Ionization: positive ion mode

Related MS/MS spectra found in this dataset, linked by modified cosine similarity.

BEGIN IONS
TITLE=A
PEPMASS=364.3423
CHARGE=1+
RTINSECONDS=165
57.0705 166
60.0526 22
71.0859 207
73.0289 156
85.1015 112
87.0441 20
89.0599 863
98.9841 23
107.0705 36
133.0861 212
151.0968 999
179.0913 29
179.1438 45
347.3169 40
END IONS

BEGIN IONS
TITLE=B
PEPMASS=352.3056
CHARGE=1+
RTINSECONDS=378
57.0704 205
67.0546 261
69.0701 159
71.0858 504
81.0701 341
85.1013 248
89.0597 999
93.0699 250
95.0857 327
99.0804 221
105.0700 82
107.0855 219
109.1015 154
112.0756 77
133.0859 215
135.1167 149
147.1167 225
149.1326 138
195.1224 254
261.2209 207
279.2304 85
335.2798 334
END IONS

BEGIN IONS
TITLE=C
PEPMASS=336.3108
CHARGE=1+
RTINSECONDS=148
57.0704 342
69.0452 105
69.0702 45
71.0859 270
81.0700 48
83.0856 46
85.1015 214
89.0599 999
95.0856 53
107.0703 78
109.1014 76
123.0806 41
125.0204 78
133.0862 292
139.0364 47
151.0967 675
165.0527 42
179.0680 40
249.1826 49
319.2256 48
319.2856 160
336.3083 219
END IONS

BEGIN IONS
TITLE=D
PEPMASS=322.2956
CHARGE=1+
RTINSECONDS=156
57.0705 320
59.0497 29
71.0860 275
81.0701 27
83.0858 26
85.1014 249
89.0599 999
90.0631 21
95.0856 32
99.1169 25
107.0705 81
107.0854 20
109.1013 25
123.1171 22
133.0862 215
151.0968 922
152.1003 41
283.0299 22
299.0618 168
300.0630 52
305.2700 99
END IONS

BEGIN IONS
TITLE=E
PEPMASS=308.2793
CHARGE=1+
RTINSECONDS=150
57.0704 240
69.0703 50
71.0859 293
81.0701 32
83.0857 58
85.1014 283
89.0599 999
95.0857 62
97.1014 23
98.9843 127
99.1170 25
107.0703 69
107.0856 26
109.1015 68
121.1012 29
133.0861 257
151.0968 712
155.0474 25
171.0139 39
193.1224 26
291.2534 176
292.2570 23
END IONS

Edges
C = E +C2H4 (28.0315)
D = E +CH2 (14.0163)
A = E +C4H8 (56.0630)
B = E +C2H4O (44.0263)

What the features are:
C: [M+NH4]+ of C18H38O4: Triethylene Glycol Monododecyl Ether, CCCCCCCCCCCCOCCOCCOCCO, or an isomer much like it. Confidence 0.96.
E: C16H38NO4+; most likely C16H34O4 as [M+NH4]+. No structure assigned. Confidence 0.96.
D: C17H40NO4+; most likely C17H36O4 as [M+NH4]+. No structure assigned.
A: C20H46NO4+; most likely C20H42O4 as [M+NH4]+. No structure assigned. Likely class: Organooxygen compounds.
B: Main product ions: 81.0701 C6H9+, 71.0858 C5H11+. C18H42NO5+; most likely C18H38O5 as [M+NH4]+. No structure assigned. Likely class: Organooxygen compounds. Confidence 0.96.
